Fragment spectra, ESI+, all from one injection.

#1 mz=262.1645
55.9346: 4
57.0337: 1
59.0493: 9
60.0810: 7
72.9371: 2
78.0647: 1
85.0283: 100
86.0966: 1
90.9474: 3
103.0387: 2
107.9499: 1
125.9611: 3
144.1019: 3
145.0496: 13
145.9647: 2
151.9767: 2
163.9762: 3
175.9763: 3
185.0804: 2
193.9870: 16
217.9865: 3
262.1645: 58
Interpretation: Lipid: CAR 5:0;O (C12H23NO5, [M+H]+). Retention time: 1.1 min.
Peaks: 59.0493 = C3H7O+ | 60.0810 = C3H10N+ | 85.0283 = C4H5O2+ | 145.0496 = C6H9O4+ | 262.1645 = C12H24NO5+ (precursor)

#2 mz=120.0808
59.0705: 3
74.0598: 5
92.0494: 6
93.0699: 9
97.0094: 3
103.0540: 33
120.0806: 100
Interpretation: The ion is C8H10N+. Class: Organonitrogen compounds. Retention time: 1.8 min.
Peaks: 92.0494 = C6H6N+ (loss of C2H4) | 93.0699 = C7H9+ (loss of HCN) | 103.0540 = C8H7+ (loss of NH3) | 120.0806 = C8H10N+ (precursor)

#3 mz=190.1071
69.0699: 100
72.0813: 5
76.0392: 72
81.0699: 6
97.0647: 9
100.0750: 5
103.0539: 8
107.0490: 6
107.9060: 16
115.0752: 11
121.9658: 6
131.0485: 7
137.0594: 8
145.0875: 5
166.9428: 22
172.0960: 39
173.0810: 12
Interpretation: The ion is C8H16NO4+. Class: Carboxylic acids and derivatives. Retention time: 1.6 min.
Peaks: 69.0699 = C5H9+ | 72.0813 = C4H10N+ | 76.0392 = C2H6NO2+ | 81.0699 = C6H9+ | 97.0647 = C6H9O+ (loss of C2H7NO3) | 100.0750 = C5H10NO+ (loss of C3H6O3) | 107.0490 = C7H7O+ (loss of CH9NO3) | 115.0752 = C6H11O2+ (loss of C2H5NO2) | 137.0594 = C8H9O2+ (loss of 2 H2O + NH3) | 172.0960 = C8H14NO3+ (loss of H2O) | 173.0810 = C8H13O4+ (loss of NH3)

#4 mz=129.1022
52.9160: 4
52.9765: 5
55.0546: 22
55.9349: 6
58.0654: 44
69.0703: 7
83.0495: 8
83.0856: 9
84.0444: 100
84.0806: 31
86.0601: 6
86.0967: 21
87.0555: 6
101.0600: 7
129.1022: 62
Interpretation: The ion is C6H13N2O+. Retention time: 2.0 min.
Peaks: 55.0546 = C4H7+ (loss of C2H6N2O) | 58.0654 = C3H8N+ (loss of C3H5NO) | 69.0703 = C5H9+ (loss of CH4N2O) | 83.0495 = C5H7O+ (loss of CH6N2) | 84.0444 = C4H6NO+ (loss of C2H7N) | 84.0806 = C5H10N+ (loss of CH3NO) | 86.0601 = C4H8NO+ (loss of C2H5N) | 86.0967 = C5H12N+ (loss of HNCO) | 87.0555 = C3H7N2O+ (loss of C3H6) | 129.1022 = C6H13N2O+ (precursor)

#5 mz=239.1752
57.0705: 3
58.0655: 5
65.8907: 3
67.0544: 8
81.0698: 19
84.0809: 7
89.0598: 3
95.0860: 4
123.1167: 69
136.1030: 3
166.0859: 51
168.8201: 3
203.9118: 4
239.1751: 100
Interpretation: C13H23N2O2+; most likely C13H22N2O2 as [M+H]+. No structure assigned. Retention time: 1.4 min.
Candidates for C13H22N2O2 [M+H]+, with the chance of each: 1-(2,2,6,6-tetramethylpiperidin-4-yl)pyrrolidine-2,5-dione, CC1(C)CC(N2C(=O)CCC2=O)CC(C)(C)N1: 49% | 1-(2,2,6,6-tetramethylpiperidin-4-yl)pyrrolidine-2,4-dione, CC1(C)CC(N2CC(=O)CC2=O)CC(C)(C)N1: 12% | 3-(2,2,6,6-tetramethylpiperidin-4-yl)pyrrolidine-2,5-dione, CC1(C)CC(C2CC(=O)NC2=O)CC(C)(C)N1: 4% | other: 35%
Peaks: 57.0705 = C4H9+ | 58.0655 = C3H8N+ | 67.0544 = C5H7+ | 81.0698 = C6H9+ | 84.0809 = C5H10N+ | 95.0860 = C7H11+ | 123.1167 = C9H15+ | 166.0859 = C9H12NO2+ (loss of C4H11N) | 239.1751 = C13H23N2O2+ (precursor)

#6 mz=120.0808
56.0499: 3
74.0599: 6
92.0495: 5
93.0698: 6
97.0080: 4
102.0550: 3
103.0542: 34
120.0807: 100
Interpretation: The ion is C8H10N+. Class: Organonitrogen compounds. Retention time: 1.3 min.
Peaks: 56.0499 = C3H6N+ (loss of C5H4) | 92.0495 = C6H6N+ (loss of C2H4) | 93.0698 = C7H9+ (loss of HCN) | 103.0542 = C8H7+ (loss of NH3) | 120.0807 = C8H10N+ (precursor)

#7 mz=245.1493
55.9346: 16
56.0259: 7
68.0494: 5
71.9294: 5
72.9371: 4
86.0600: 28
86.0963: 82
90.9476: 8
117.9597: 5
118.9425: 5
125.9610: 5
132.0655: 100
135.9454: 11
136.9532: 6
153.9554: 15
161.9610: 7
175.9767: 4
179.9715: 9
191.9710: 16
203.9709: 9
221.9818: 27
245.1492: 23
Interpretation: C11H21N2O4+; most likely C11H20N2O4 as [M+H]+. No structure assigned. Class: Carboxylic acids and derivatives. Retention time: 1.1 min.
Candidates for C11H20N2O4 [M+H]+, with the chance of each: CC(C)CC(N)C(=O)N1CC(O)CC1C(=O)O: 47% | isoleucyl-hydroxyproline, CCC(C)C(N)C(=O)N1CC(O)CC1C(=O)O: 12% | other: 41%
Peaks: 68.0494 = C4H6N+ | 86.0600 = C4H8NO+ | 86.0963 = C5H12N+ | 132.0655 = C5H10NO3+ | 245.1492 = C11H21N2O4+ (precursor)

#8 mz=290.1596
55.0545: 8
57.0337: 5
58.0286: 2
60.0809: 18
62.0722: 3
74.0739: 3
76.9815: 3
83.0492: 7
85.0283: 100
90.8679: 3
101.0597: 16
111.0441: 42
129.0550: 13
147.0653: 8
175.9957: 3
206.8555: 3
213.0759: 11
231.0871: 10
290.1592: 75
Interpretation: CAR 6:1;O2, C13H23NO6, [M+H]+ (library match). (acylcarnitine). Retention time: 1.3 min.
Peaks: 55.0545 = C4H7+ | 57.0337 = C3H5O+ | 60.0809 = C3H10N+ | 83.0492 = C5H7O+ | 85.0283 = C4H5O2+ | 101.0597 = C5H9O2+ | 111.0441 = C6H7O2+ | 129.0550 = C6H9O3+ | 213.0759 = C10H13O5+ (loss of C3H11NO) | 290.1592 = C13H24NO6+ (precursor)

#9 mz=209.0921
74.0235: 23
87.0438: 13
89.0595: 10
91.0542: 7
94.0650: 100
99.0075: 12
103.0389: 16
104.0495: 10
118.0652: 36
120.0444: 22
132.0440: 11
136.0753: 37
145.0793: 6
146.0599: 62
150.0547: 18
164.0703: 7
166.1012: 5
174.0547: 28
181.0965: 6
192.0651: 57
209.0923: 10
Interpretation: Kynurenine, C10H12N2O3, [M+H]+, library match (level 2). SMILES Nc1ccccc1C(=O)CC(N)C(=O)O. Compound class: Organic oxygen compounds > Organooxygen compounds. Retention time: 1.2 min.
Peaks: 74.0235 = C2H4NO2+ | 94.0650 = C6H8N+ | 99.0075 = C4H3O3+ | 104.0495 = C7H6N+ | 118.0652 = C8H8N+ (loss of C2H5NO3) | 120.0444 = C7H6NO+ (loss of C3H7NO2) | 132.0440 = C8H6NO+ (loss of C2H7NO2) | 136.0753 = C8H10NO+ (loss of C2H3NO2) | 146.0599 = C9H8NO+ (loss of CH5NO2) | 150.0547 = C8H8NO2+ (loss of C2H5NO) | 164.0703 = C9H10NO2+ (loss of CH3NO) | 174.0547 = C10H8NO2+ (loss of H2O + NH3) | 192.0651 = C10H10NO3+ (loss of NH3) | 209.0923 = C10H13N2O3+ (precursor)

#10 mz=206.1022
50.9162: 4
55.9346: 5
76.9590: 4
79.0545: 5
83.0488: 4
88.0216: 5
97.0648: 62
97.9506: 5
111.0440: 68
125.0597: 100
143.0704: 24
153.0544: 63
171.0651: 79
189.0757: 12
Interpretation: C8H16NO5+; most likely C8H12O5 as [M+NH4]+. No structure assigned. Retention time: 1.2 min.
Peaks: 79.0545 = C6H7+ | 83.0488 = C5H7O+ | 97.0648 = C6H9O+ | 111.0440 = C6H7O2+ (loss of C2H9NO3) | 125.0597 = C7H9O2+ (loss of CH7NO3) | 143.0704 = C7H11O3+ (loss of CH5NO2) | 153.0544 = C8H9O3+ (loss of 2 H2O + NH3) | 171.0651 = C8H11O4+ (loss of H2O + NH3) | 189.0757 = C8H13O5+ (loss of NH3)

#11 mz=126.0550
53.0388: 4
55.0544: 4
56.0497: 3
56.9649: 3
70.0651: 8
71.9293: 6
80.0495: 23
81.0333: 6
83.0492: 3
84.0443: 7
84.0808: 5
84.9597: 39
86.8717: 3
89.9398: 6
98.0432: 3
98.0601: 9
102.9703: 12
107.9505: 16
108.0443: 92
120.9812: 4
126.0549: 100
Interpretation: C6H8NO2+; most likely C6H7NO2 as [M+H]+. No structure assigned. Class: Phenols. Retention time: 2.0 min.
Candidates for C6H7NO2 [M+H]+, with the chance of each: 4-aminobenzene-1,3-diol, Nc1ccc(O)cc1O: 14% | 4-Aminocatechol, Nc1ccc(O)c(O)c1: 12% | 3-aminobenzene-1,2-diol, Nc1cccc(O)c1O: 7% | 2-aminobenzene-1,3-diol, Nc1c(O)cccc1O: 5% | aminohydroquinone, Nc1cc(O)ccc1O: 4% | other: 58%
Peaks: 53.0388 = C4H5+ (loss of C2H3NO2) | 55.0544 = C4H7+ (loss of C2HNO2) | 70.0651 = C4H8N+ (loss of C2O2) | 80.0495 = C5H6N+ (loss of CH2O2) | 81.0333 = C5H5O+ (loss of CH3NO) | 84.0443 = C4H6NO+ (loss of C2H2O) | 98.0601 = C5H8NO+ (loss of CO) | 108.0443 = C6H6NO+ (loss of H2O) | 126.0549 = C6H8NO2+ (precursor)

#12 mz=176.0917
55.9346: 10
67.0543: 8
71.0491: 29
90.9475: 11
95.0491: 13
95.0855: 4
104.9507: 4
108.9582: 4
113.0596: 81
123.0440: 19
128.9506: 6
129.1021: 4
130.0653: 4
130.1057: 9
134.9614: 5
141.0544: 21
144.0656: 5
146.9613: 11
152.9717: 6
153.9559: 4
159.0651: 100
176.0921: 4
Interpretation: C7H14NO4+; most likely C7H10O4 as [M+NH4]+. No structure assigned. Retention time: 2.0 min.
Peaks: 67.0543 = C5H7+ | 71.0491 = C4H7O+ | 95.0491 = C6H7O+ (loss of CH7NO3) | 113.0596 = C6H9O2+ (loss of CH5NO2) | 123.0440 = C7H7O2+ (loss of 2 H2O + NH3) | 141.0544 = C7H9O3+ (loss of H2O + NH3) | 159.0651 = C7H11O4+ (loss of NH3) | 176.0921 = C7H14NO4+ (precursor)

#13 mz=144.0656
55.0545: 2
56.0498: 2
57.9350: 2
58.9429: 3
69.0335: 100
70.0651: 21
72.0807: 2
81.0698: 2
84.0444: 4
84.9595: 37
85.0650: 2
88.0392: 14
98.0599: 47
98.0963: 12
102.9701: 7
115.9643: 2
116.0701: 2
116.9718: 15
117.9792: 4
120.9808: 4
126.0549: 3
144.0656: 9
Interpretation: The ion is C6H10NO3+. Retention time: 1.3 min.
Candidates for C6H9NO3 [M+H]+, with the chance of each: 2-(2-methylprop-2-enoylamino)acetic acid, C=C(C)C(=O)NCC(=O)O: 18% | 2-Butenoylglycine, CC=CC(=O)NCC(=O)O: 8% | other: 74%
Peaks: 69.0335 = C4H5O+ (loss of C2H5NO2) | 70.0651 = C4H8N+ (loss of C2H2O3) | 84.0444 = C4H6NO+ (loss of C2H4O2) | 88.0392 = C3H6NO2+ (loss of C3H4O) | 98.0599 = C5H8NO+ (loss of CH2O2) | 144.0656 = C6H10NO3+ (precursor)

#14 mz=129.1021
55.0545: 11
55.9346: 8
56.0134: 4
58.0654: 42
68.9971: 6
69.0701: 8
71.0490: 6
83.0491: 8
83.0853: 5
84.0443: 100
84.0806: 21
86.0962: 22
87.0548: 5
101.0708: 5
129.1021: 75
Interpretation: The ion is C6H13N2O+. Retention time: 1.4 min.
Peaks: 55.0545 = C4H7+ (loss of C2H6N2O) | 56.0134 = C2H2NO+ (loss of C4H11N) | 58.0654 = C3H8N+ (loss of C3H5NO) | 69.0701 = C5H9+ (loss of CH4N2O) | 71.0490 = C4H7O+ (loss of C2H6N2) | 83.0491 = C5H7O+ (loss of CH6N2) | 84.0443 = C4H6NO+ (loss of C2H7N) | 84.0806 = C5H10N+ (loss of CH3NO) | 86.0962 = C5H12N+ (loss of HNCO) | 87.0548 = C3H7N2O+ (loss of C3H6) | 101.0708 = C4H9N2O+ (loss of C2H4) | 129.1021 = C6H13N2O+ (precursor)

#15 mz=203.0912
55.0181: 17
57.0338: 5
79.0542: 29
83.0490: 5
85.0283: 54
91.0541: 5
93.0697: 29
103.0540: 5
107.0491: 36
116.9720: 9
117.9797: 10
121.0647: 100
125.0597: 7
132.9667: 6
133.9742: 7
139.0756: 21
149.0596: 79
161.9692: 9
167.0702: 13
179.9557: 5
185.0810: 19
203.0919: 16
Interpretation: Ion formula probably C9H15O5+. Retention time: 1.5 min.
Peaks: 55.0181 = C3H3O+ | 57.0338 = C3H5O+ | 79.0542 = C6H7+ | 83.0490 = C5H7O+ | 85.0283 = C4H5O2+ | 91.0541 = C7H7+ | 93.0697 = C7H9+ | 103.0540 = C8H7+ | 107.0491 = C7H7O+ (loss of C2H8O4) | 121.0647 = C8H9O+ (loss of CH6O4) | 125.0597 = C7H9O2+ (loss of C2H6O3) | 139.0756 = C8H11O2+ (loss of CH2O2 + H2O) | 149.0596 = C9H9O2+ (loss of 3 H2O) | 167.0702 = C9H11O3+ (loss of 2 H2O) | 185.0810 = C9H13O4+ (loss of H2O) | 203.0919 = C9H15O5+ (precursor)

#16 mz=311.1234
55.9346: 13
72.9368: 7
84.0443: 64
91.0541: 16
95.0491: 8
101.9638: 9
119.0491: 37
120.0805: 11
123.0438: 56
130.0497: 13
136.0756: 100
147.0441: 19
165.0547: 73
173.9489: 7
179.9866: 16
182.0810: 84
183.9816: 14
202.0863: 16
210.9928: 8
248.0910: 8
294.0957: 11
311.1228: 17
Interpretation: Putatively Glutamyltyrosine (C14H18N2O6, [M+H]+): OC(=O)C(N)CCC(=O)NC(Cc1ccc(O)cc1)C(=O)O. Compound class: Carboxylic acids and derivatives. Retention time: 1.4 min.
Peaks: 84.0443 = C4H6NO+ | 91.0541 = C7H7+ benzyl/tropylium | 95.0491 = C6H7O+ | 119.0491 = C8H7O+ | 123.0438 = C7H7O2+ | 130.0497 = C5H8NO3+ | 136.0756 = C8H10NO+ tyrosine immonium | 147.0441 = C9H7O2+ | 165.0547 = C9H9O3+ | 182.0810 = C9H12NO3+ | 202.0863 = C12H12NO2+ | 248.0910 = C13H14NO4+ (loss of CH5NO2) | 294.0957 = C14H16NO6+ (loss of NH3) | 311.1228 = C14H19N2O6+ (precursor)

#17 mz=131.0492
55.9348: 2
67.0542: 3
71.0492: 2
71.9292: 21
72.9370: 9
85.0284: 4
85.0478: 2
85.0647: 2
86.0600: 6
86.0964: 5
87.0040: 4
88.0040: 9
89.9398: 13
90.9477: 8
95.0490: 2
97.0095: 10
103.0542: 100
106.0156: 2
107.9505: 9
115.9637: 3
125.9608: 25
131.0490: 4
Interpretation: The ion is C9H7O+. Retention time: 1.6 min.
Candidates for C9H8O2 [M+H-H2O]+, with the chance of each: Cinnamic acid, O=C(O)C=Cc1ccccc1: 37% | other: 63%
Peaks: 103.0542 = C8H7+ (loss of CO) | 131.0490 = C9H7O+ (precursor)

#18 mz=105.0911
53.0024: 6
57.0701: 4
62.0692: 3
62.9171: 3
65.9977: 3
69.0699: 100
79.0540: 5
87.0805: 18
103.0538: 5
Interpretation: C5H13O2+; most likely C5H12O2 as [M+H]+. No structure assigned. Class: Organooxygen compounds. Retention time: 1.9 min.
Candidates for C5H12O2 [M+H]+, with the chance of each: neopentyl glycol, CC(C)(CO)CO: 30% | 1,5-Pentanediol, OCCCCCO: 20% | 3-methylbutane-1,2-diol, CC(C)C(O)CO: 8% | other: 42%
Peaks: 69.0699 = C5H9+ (loss of 2 H2O) | 87.0805 = C5H11O+ (loss of H2O)

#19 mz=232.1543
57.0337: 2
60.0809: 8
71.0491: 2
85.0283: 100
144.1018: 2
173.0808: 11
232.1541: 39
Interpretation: Lipid CAR 4:0 (C11H22NO4, [M]+), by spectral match. Compound class: acylcarnitine. Retention time: 2.0 min.
Peaks: 57.0337 = C3H5O+ | 60.0809 = C3H10N+ | 71.0491 = C4H7O+ | 85.0283 = C4H5O2+ | 144.1018 = C7H14NO2+ (loss of C4H8O2) | 173.0808 = C8H13O4+ (loss of C3H9N) | 232.1541 = C11H22NO4+ (precursor)

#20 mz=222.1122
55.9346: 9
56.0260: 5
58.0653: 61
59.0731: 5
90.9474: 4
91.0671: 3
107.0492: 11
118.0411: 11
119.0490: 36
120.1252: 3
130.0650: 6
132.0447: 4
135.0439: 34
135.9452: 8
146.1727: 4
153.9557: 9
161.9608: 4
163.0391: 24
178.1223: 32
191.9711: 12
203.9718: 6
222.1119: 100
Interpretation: The ion is C12H16NO3+. Retention time: 1.1 min.
Peaks: 58.0653 = C3H8N+ | 107.0492 = C7H7O+ | 118.0411 = C8H6O+• | 119.0490 = C8H7O+ | 130.0650 = C9H8N+ (loss of C3H8O3) | 132.0447 = C8H6NO+ (loss of C4H10O2) | 135.0439 = C8H7O2+ (loss of C4H9NO) | 163.0391 = C9H7O3+ (loss of C3H9N) | 178.1223 = C11H16NO+ (loss of CO2) | 222.1119 = C12H16NO3+ (precursor)

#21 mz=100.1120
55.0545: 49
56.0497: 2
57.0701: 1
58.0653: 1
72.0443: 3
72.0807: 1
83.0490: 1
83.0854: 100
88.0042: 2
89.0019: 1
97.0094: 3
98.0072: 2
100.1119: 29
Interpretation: The ion is C6H14N+. Class: Organonitrogen compounds. Retention time: 1.4 min.
Peaks: 55.0545 = C4H7+ (loss of C2H7N) | 83.0854 = C6H11+ (loss of NH3) | 100.1119 = C6H14N+ (precursor)

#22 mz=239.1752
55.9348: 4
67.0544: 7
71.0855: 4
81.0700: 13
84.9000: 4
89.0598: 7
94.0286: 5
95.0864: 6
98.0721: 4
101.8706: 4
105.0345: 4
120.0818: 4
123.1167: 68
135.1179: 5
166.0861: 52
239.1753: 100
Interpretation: C13H23N2O2+; most likely C13H22N2O2 as [M+H]+. No structure assigned. Retention time: 2.0 min.
Candidates for C13H22N2O2 [M+H]+, with the chance of each: 1-(2,2,6,6-tetramethylpiperidin-4-yl)pyrrolidine-2,5-dione, CC1(C)CC(N2C(=O)CCC2=O)CC(C)(C)N1: 49% | 1-(2,2,6,6-tetramethylpiperidin-4-yl)pyrrolidine-2,4-dione, CC1(C)CC(N2CC(=O)CC2=O)CC(C)(C)N1: 12% | 3-(2,2,6,6-tetramethylpiperidin-4-yl)pyrrolidine-2,5-dione, CC1(C)CC(C2CC(=O)NC2=O)CC(C)(C)N1: 4% | other: 35%
Peaks: 67.0544 = C5H7+ | 71.0855 = C5H11+ | 81.0700 = C6H9+ | 94.0286 = C5H4NO+ | 123.1167 = C9H15+ | 166.0861 = C9H12NO2+ (loss of C4H11N) | 239.1753 = C13H23N2O2+ (precursor)

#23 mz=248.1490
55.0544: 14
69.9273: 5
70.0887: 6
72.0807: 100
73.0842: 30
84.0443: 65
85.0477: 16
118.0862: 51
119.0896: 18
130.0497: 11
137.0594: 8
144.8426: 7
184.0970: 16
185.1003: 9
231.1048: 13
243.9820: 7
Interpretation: C11H22NO5+; most likely C11H21NO5 as [M+H]+. No structure assigned. Class: Carboxylic acids and derivatives. Retention time: 1.5 min.
Candidates for C11H21NO5 [M+H]+, with the chance of each: CC(C)C(NC(=O)C(O)C(C)(C)CO)C(=O)O (in silico): 11% | other: 89%
Peaks: 55.0544 = C4H7+ | 72.0807 = C4H10N+ | 84.0443 = C4H6NO+ | 118.0862 = C5H12NO2+ | 130.0497 = C5H8NO3+ | 137.0594 = C8H9O2+ | 184.0970 = C9H14NO3+ (loss of C2H8O2)

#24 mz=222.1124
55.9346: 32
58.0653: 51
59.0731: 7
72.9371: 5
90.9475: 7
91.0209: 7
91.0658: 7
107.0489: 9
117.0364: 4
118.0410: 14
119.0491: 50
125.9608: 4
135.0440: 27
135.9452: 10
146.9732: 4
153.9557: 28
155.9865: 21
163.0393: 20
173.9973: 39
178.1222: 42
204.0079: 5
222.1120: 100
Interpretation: The ion is C12H16NO3+. Retention time: 1.7 min.
Peaks: 58.0653 = C3H8N+ | 107.0489 = C7H7O+ | 118.0410 = C8H6O+• | 119.0491 = C8H7O+ | 135.0440 = C8H7O2+ (loss of C4H9NO) | 163.0393 = C9H7O3+ (loss of C3H9N) | 178.1222 = C11H16NO+ (loss of CO2) | 222.1120 = C12H16NO3+ (precursor)

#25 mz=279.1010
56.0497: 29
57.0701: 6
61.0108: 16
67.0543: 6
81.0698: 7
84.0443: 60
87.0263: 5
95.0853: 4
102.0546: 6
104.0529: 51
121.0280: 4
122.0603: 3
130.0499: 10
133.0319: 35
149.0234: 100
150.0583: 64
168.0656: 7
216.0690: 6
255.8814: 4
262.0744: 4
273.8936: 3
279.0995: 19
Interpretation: C10H18N2O5S, [M+H]+: gamma-Glutamylmethionine or an isomer (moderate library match). C(CC(N)C(=O)O)C(=O)NC(CCSC)C(=O)O. Belongs to Organic acids and derivatives / Carboxylic acids and derivatives. Retention time: 1.3 min.
Peaks: 56.0497 = C3H6N+ | 61.0108 = C2H5S+ | 84.0443 = C4H6NO+ | 87.0263 = C4H7S+ | 102.0546 = C4H8NO2+ | 104.0529 = C4H10NS+ | 122.0603 = C7H8NO+ | 130.0499 = C5H8NO3+ | 133.0319 = C5H9O2S+ | 149.0234 = C8H5O3+ | 150.0583 = C5H12NO2S+ | 168.0656 = C8H10NO3+ | 279.0995 = C10H19N2O5S+ (precursor)

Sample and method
Sample origin: Mus musculus
Acquired on: Q Exactive
Preparation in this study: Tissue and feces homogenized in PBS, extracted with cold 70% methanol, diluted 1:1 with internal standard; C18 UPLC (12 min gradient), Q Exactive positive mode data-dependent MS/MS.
Material: blood serum
Extract: 70% methanol
Genotype: Baat knockout
Project: BAAT knockout mouse metabolome
